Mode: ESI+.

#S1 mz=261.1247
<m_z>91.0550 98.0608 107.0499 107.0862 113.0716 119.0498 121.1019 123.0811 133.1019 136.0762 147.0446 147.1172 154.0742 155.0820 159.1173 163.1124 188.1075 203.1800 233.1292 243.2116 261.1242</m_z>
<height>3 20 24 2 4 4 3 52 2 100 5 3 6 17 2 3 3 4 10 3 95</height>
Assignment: Tentative: cyclo(tyrosyl-prolyl) (C14H16N2O3, [M+H]+), O=C1C(Cc2ccc(O)cc2)N=C(O)C2CCCN12, or a close isomer. Class: Organic acids and derivatives > Carboxylic acids and derivatives. RT 423 s.
Peaks: 98.0608 = C5H8NO+; 107.0499 = C7H7O+; 113.0716 = C5H9N2O+; 119.0498 = C8H7O+; 136.0762 = C8H10NO+; 147.0446 = C9H7O2+; 155.0820 = C7H11N2O2+; 188.1075 = C12H14NO+ (loss of C2H3NO2); 233.1292 = C13H17N2O2+ (loss of CO); 261.1242 = precursor

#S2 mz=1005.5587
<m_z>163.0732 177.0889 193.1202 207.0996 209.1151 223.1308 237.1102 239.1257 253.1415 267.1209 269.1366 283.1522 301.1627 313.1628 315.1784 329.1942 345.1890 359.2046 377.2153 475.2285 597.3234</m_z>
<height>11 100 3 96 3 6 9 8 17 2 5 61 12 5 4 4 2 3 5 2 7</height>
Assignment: No annotation. RT 423 s.

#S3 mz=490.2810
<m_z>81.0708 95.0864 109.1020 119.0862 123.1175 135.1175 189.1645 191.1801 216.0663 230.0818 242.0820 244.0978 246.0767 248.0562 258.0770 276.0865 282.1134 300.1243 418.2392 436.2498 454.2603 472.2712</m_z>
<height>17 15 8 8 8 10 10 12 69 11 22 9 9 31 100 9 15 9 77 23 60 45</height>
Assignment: Composition C27H40NO7+; not identified further. (p = 0.99). RT 424 s.
Peaks: 81.0708 = C6H9+; 95.0864 = C7H11+; 109.1020 = C8H13+; 119.0862 = C9H11+; 123.1175 = C9H15+; 135.1175 = C10H15+; 189.1645 = C14H21+; 191.1801 = C14H23+; 216.0663 = C12H10NO3+; 230.0818 = C13H12NO3+; 242.0820 = C14H12NO3+; 244.0978 = C14H14NO3+; 246.0767 = C13H12NO4+; 248.0562 = C12H10NO5+; 258.0770 = C14H12NO4+; 300.1243 = C17H18NO4+; 418.2392 = C27H32NO3+ (loss of H8O4); 436.2498 = C27H34NO4+ (loss of 3 H2O); 454.2603 = C27H36NO5+ (loss of 2 H2O); 472.2712 = C27H38NO6+ (loss of H2O)

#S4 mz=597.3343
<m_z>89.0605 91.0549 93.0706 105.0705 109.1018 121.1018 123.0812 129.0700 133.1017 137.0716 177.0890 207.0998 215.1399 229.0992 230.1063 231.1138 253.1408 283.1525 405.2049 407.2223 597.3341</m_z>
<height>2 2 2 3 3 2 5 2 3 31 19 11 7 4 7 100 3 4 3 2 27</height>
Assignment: Not annotated. RT 425 s.

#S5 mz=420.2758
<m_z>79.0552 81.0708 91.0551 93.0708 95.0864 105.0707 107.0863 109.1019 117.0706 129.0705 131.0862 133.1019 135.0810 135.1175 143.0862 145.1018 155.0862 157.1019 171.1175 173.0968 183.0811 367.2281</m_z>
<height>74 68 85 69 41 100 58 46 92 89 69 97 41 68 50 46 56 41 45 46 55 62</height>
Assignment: Composition C24H38NO5+; not identified further. (p = 1.00). RT 425 s.
Peaks: 79.0552 = C6H7+; 81.0708 = C6H9+; 91.0551 = C7H7+; 93.0708 = C7H9+; 95.0864 = C7H11+; 105.0707 = C8H9+; 107.0863 = C8H11+; 109.1019 = C8H13+; 117.0706 = C9H9+; 129.0705 = C10H9+; 131.0862 = C10H11+; 133.1019 = C10H13+; 135.0810 = C9H11O+; 135.1175 = C10H15+; 143.0862 = C11H11+; 145.1018 = C11H13+; 155.0862 = C12H11+; 157.1019 = C12H13+; 171.1175 = C13H15+; 173.0968 = C12H13O+; 183.0811 = C13H11O+; 367.2281 = C24H31O3+ (loss of 2 H2O + NH3)

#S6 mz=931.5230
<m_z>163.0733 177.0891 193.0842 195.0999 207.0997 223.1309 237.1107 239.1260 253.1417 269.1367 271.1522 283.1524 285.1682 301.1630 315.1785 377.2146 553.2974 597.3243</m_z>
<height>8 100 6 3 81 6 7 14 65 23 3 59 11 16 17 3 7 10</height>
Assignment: No annotation. RT 425 s.

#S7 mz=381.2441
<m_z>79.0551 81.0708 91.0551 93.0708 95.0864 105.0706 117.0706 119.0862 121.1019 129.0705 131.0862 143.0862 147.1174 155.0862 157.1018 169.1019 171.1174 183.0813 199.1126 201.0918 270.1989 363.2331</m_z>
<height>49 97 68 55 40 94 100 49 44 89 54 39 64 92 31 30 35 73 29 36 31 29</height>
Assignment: Composition C25H33O3+; not identified further. (p = 1.00). RT 426 s.
Peaks: 79.0551 = C6H7+; 81.0708 = C6H9+; 91.0551 = C7H7+; 93.0708 = C7H9+; 95.0864 = C7H11+; 105.0706 = C8H9+; 117.0706 = C9H9+; 119.0862 = C9H11+; 121.1019 = C9H13+; 129.0705 = C10H9+; 131.0862 = C10H11+; 143.0862 = C11H11+; 147.1174 = C11H15+; 155.0862 = C12H11+; 157.1018 = C12H13+; 169.1019 = C13H13+; 171.1174 = C13H15+; 183.0813 = C13H11O+; 199.1126 = C14H15O+; 201.0918 = C13H13O2+; 270.1989 = C19H26O+•; 363.2331 = C25H31O2+ (loss of H2O)

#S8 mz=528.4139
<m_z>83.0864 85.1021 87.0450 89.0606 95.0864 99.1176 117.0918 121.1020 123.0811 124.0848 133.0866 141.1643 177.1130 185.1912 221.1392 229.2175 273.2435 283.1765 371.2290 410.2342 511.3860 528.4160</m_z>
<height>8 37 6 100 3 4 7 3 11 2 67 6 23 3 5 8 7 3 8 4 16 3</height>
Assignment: C26H58NO9+; most likely C26H54O9 as [M+NH4]+. No structure assigned. Class: Organooxygen compounds. (p = 0.99). RT 426 s.
Candidates for C26H54O9 [M+NH4]+, with the chance of each: CCCCCCCCCCOCCOCCOCCOCCOCCOCCOCCOCCO, p=46%; CC(C)CCCCCCCOCCOCCOCCOCCOCCOCCOCCOCCO, p=5%; not listed, p=49%
Peaks: 83.0864 = C6H11+; 85.1021 = C6H13+; 87.0450 = C4H7O2+; 89.0606 = C4H9O2+; 99.1176 = C7H15+; 117.0918 = C6H13O2+; 123.0811 = C8H11O+; 133.0866 = C6H13O3+; 141.1643 = C10H21+; 177.1130 = C8H17O4+; 221.1392 = C10H21O5+; 229.2175 = C14H29O2+; 273.2435 = C16H33O3+; 371.2290 = C16H35O9+; 511.3860 = C26H55O9+ (loss of NH3); 528.4160 = precursor

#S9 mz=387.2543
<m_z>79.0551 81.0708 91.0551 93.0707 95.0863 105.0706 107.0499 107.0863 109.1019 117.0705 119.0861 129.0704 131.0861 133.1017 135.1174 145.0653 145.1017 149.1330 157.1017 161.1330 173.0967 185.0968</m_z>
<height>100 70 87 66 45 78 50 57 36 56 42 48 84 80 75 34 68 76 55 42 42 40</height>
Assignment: C24H35O4+; most likely C24H34O4 as [M+H]+. No structure assigned. (p = 0.88). RT 427 s.
Peaks: 79.0551 = C6H7+; 81.0708 = C6H9+; 91.0551 = C7H7+; 93.0707 = C7H9+; 95.0863 = C7H11+; 105.0706 = C8H9+; 107.0499 = C7H7O+; 107.0863 = C8H11+; 109.1019 = C8H13+; 117.0705 = C9H9+; 119.0861 = C9H11+; 129.0704 = C10H9+; 131.0861 = C10H11+; 133.1017 = C10H13+; 135.1174 = C10H15+; 145.0653 = C10H9O+; 145.1017 = C11H13+; 149.1330 = C11H17+; 157.1017 = C12H13+; 161.1330 = C12H17+; 173.0967 = C12H13O+; 185.0968 = C13H13O+

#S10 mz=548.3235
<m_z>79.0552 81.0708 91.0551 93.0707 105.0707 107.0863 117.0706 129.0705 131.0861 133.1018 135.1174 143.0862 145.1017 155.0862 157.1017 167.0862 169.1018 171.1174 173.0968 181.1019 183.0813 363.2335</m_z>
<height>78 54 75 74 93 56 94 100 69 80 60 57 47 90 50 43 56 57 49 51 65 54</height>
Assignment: Formula C30H42O8 ([M+NH4]+), rings plus double bonds: 10. No structure assigned. RT 428 s.
Peaks: 79.0552 = C6H7+; 81.0708 = C6H9+; 91.0551 = C7H7+; 93.0707 = C7H9+; 105.0707 = C8H9+; 107.0863 = C8H11+; 117.0706 = C9H9+; 129.0705 = C10H9+; 131.0861 = C10H11+; 133.1018 = C10H13+; 135.1174 = C10H15+; 143.0862 = C11H11+; 145.1017 = C11H13+; 155.0862 = C12H11+; 157.1017 = C12H13+; 167.0862 = C13H11+; 169.1018 = C13H13+; 171.1174 = C13H15+; 173.0968 = C12H13O+; 181.1019 = C14H13+; 183.0813 = C13H11O+

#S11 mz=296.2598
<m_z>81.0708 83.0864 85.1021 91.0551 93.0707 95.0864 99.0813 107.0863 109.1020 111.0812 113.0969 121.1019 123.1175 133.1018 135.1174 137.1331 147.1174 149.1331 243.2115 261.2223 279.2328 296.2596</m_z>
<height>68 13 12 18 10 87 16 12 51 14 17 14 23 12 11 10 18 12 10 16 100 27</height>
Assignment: Composition C18H34NO2+; not identified further. (p = 1.00). RT 428 s.
Peaks: 81.0708 = C6H9+; 83.0864 = C6H11+; 85.1021 = C6H13+; 91.0551 = C7H7+; 93.0707 = C7H9+; 95.0864 = C7H11+; 99.0813 = C6H11O+; 107.0863 = C8H11+; 109.1020 = C8H13+; 111.0812 = C7H11O+; 113.0969 = C7H13O+; 121.1019 = C9H13+; 123.1175 = C9H15+; 133.1018 = C10H13+; 135.1174 = C10H15+; 137.1331 = C10H17+; 147.1174 = C11H15+; 149.1331 = C11H17+; 243.2115 = C18H27+ (loss of 2 H2O + NH3); 261.2223 = C18H29O+ (loss of H2O + NH3); 279.2328 = C18H31O2+ (loss of NH3); 296.2596 = precursor

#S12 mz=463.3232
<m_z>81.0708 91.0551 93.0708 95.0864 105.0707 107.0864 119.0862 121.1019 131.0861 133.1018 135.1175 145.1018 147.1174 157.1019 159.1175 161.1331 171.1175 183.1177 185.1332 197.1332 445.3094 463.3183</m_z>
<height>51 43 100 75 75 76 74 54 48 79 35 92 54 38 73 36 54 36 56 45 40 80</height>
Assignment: Level 3: related to the [M+H-2H2O]+ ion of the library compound, CC(C)=CC1CC(C2CCC3(C)C4=CCC5C(C)(C)C(O)CCC5(C)C4CC(C=O)=C23)C(O)O1, with +CH2O (+30.0106 Da). Ion formula C31H43O3+. The formula is firmer than the structure. RT 428 s.
Peaks: 81.0708 = C6H9+; 93.0708 = C7H9+; 95.0864 = C7H11+; 105.0707 = C8H9+; 107.0864 = C8H11+; 119.0862 = C9H11+; 121.1019 = C9H13+; 131.0861 = C10H11+; 133.1018 = C10H13+; 135.1175 = C10H15+; 145.1018 = C11H13+; 147.1174 = C11H15+; 157.1019 = C12H13+; 159.1175 = C12H15+; 161.1331 = C12H17+; 171.1175 = C13H15+; 183.1177 = C14H15+; 185.1332 = C14H17+; 197.1332 = C15H17+; 463.3183 = precursor

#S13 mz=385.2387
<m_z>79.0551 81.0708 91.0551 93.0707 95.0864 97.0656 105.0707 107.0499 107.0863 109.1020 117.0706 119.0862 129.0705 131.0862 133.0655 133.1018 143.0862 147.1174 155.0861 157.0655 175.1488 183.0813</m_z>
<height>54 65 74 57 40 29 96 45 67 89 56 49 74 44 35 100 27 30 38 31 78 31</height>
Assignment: Composition C24H33O4+; not identified further. (p = 1.00). RT 429 s.
Candidates for C24H34O5 [M+H-H2O]+, with the chance of each: macrolactin F, CC1CCCC=CCCC(=O)CC(O)CC=CC=CC(O)CC=CC=CC(=O)O1, p=18%; CCC1CCCC(O)C(C)C(=O)C=CC=CCC(O)CC=CC=CC=CC(=O)O1, p=5%; not listed, p=77%
Peaks: 79.0551 = C6H7+; 81.0708 = C6H9+; 91.0551 = C7H7+; 93.0707 = C7H9+; 95.0864 = C7H11+; 97.0656 = C6H9O+; 105.0707 = C8H9+; 107.0499 = C7H7O+; 107.0863 = C8H11+; 109.1020 = C8H13+; 117.0706 = C9H9+; 119.0862 = C9H11+; 129.0705 = C10H9+; 131.0862 = C10H11+; 133.0655 = C9H9O+; 133.1018 = C10H13+; 143.0862 = C11H11+; 147.1174 = C11H15+; 155.0861 = C12H11+; 157.0655 = C11H9O+; 175.1488 = C13H19+; 183.0813 = C13H11O+

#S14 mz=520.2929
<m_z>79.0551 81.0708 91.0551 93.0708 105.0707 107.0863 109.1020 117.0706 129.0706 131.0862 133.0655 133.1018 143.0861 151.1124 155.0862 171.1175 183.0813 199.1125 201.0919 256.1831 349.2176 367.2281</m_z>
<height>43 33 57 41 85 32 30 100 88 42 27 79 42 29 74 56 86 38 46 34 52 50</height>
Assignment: C28H42NO8+; most likely C28H38O8 as [M+NH4]+. No structure assigned. (p = 0.99). RT 429 s.
Candidates for C28H38O8 [M+NH4]+, with the chance of each: 7-O-succinyl macrolactin A, CC1CCCC=CC=CC(O)CC(O)CC=CC=CC(OC(=O)CCC(=O)O)CC=CC=CC(=O)O1, p=41%; not listed, p=59%
Peaks: 79.0551 = C6H7+; 81.0708 = C6H9+; 91.0551 = C7H7+; 93.0708 = C7H9+; 105.0707 = C8H9+; 107.0863 = C8H11+; 109.1020 = C8H13+; 117.0706 = C9H9+; 129.0706 = C10H9+; 131.0862 = C10H11+; 133.0655 = C9H9O+; 133.1018 = C10H13+; 143.0861 = C11H11+; 151.1124 = C10H15O+; 155.0862 = C12H11+; 171.1175 = C13H15+; 183.0813 = C13H11O+; 199.1125 = C14H15O+; 201.0919 = C13H13O2+; 256.1831 = C18H24O+•; 367.2281 = C24H31O3+

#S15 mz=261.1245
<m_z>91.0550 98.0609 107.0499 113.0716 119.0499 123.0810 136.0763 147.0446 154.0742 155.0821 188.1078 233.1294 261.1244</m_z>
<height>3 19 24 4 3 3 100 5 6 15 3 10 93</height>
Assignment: Level 3: C14H16N2O3 | [M+H]+ | cyclo(tyrosyl-prolyl) or isomer | O=C1C(Cc2ccc(O)cc2)N=C(O)C2CCCN12. Belongs to Carboxylic acids and derivatives. RT 431 s.
Peaks: 98.0609 = C5H8NO+; 107.0499 = C7H7O+; 113.0716 = C5H9N2O+; 119.0499 = C8H7O+; 136.0763 = C8H10NO+; 147.0446 = C9H7O2+; 155.0821 = C7H11N2O2+; 188.1078 = C12H14NO+ (loss of C2H3NO2); 233.1294 = C13H17N2O2+ (loss of CO); 261.1244 = precursor

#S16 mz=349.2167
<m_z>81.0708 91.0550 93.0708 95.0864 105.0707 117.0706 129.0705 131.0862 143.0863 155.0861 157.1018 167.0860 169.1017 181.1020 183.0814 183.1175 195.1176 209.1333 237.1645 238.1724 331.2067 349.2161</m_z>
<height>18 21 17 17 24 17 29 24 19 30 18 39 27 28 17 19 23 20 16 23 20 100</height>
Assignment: Composition C24H29O2+; not identified further. (p = 0.99). RT 433 s.
Peaks: 81.0708 = C6H9+; 91.0550 = C7H7+; 93.0708 = C7H9+; 95.0864 = C7H11+; 105.0707 = C8H9+; 117.0706 = C9H9+; 129.0705 = C10H9+; 131.0862 = C10H11+; 143.0863 = C11H11+; 155.0861 = C12H11+; 157.1018 = C12H13+; 167.0860 = C13H11+; 169.1017 = C13H13+; 181.1020 = C14H13+; 183.0814 = C13H11O+; 183.1175 = C14H15+; 195.1176 = C15H15+; 209.1333 = C16H17+; 237.1645 = C18H21+; 238.1724 = C18H22+•; 331.2067 = C24H27O+ (loss of H2O); 349.2161 = precursor

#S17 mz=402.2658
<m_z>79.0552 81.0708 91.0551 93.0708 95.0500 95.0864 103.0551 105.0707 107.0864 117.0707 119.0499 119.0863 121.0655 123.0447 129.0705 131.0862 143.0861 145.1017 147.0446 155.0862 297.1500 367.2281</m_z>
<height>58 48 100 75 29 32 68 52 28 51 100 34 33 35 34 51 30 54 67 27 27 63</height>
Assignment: Composition C24H36NO4+; not identified further. (p = 1.00). RT 433 s.
Peaks: 79.0552 = C6H7+; 81.0708 = C6H9+; 91.0551 = C7H7+; 93.0708 = C7H9+; 95.0500 = C6H7O+; 95.0864 = C7H11+; 103.0551 = C8H7+; 105.0707 = C8H9+; 107.0864 = C8H11+; 117.0707 = C9H9+; 119.0499 = C8H7O+; 119.0863 = C9H11+; 121.0655 = C8H9O+; 123.0447 = C7H7O2+; 129.0705 = C10H9+; 131.0862 = C10H11+; 143.0861 = C11H11+; 145.1017 = C11H13+; 147.0446 = C9H7O2+; 155.0862 = C12H11+; 367.2281 = C24H31O3+ (loss of H2O + NH3)

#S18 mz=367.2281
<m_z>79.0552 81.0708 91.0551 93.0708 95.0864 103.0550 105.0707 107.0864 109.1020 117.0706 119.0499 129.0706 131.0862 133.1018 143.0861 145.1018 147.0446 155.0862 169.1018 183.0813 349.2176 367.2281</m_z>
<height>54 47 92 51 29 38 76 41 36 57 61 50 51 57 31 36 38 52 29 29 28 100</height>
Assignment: Composition C24H31O3+; not identified further. (p = 1.00). RT 433 s.
Peaks: 79.0552 = C6H7+; 81.0708 = C6H9+; 91.0551 = C7H7+; 93.0708 = C7H9+; 95.0864 = C7H11+; 103.0550 = C8H7+; 105.0707 = C8H9+; 107.0864 = C8H11+; 109.1020 = C8H13+; 117.0706 = C9H9+; 119.0499 = C8H7O+; 129.0706 = C10H9+; 131.0862 = C10H11+; 133.1018 = C10H13+; 143.0861 = C11H11+; 145.1018 = C11H13+; 147.0446 = C9H7O2+; 155.0862 = C12H11+; 169.1018 = C13H13+; 183.0813 = C13H11O+; 349.2176 = C24H29O2+ (loss of H2O); 367.2281 = precursor

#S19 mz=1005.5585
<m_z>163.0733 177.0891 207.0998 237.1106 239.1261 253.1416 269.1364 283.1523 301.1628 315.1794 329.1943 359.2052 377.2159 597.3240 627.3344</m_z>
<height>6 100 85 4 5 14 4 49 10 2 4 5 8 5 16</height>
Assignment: Unknown. RT 434 s.

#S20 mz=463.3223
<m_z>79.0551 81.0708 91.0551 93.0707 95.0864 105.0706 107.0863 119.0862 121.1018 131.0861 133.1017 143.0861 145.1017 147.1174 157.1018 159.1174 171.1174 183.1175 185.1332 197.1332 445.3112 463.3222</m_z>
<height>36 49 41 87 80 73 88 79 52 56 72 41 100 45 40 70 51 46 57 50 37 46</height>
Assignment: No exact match. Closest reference: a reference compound, CC(C)=CC1CC(C2CCC3(C)C4=CCC5C(C)(C)C(O)CCC5(C)C4CC(C=O)=C23)C(O)O1 ([M+H-2H2O]+ 433.3101), shifted by +30.0106 (+CH2O). Ion formula C31H43O3+. The formula is firmer than the structure. RT 437 s.
Peaks: 81.0708 = C6H9+; 93.0707 = C7H9+; 95.0864 = C7H11+; 105.0706 = C8H9+; 107.0863 = C8H11+; 119.0862 = C9H11+; 121.1018 = C9H13+; 131.0861 = C10H11+; 133.1017 = C10H13+; 143.0861 = C11H11+; 145.1017 = C11H13+; 147.1174 = C11H15+; 157.1018 = C12H13+; 159.1174 = C12H15+; 171.1174 = C13H15+; 183.1175 = C14H15+; 185.1332 = C14H17+; 197.1332 = C15H17+; 445.3112 = C31H41O2+ (loss of H2O); 463.3222 = precursor

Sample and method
Listed for the study as a whole: Epicoccum, Bacillus
Mass spectrometer: Q Exactive
Preparation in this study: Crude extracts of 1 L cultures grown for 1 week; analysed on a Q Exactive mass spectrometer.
Material: crude extract of culture
Time: 1 week
Data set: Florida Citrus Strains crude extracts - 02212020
Keywords: citrus
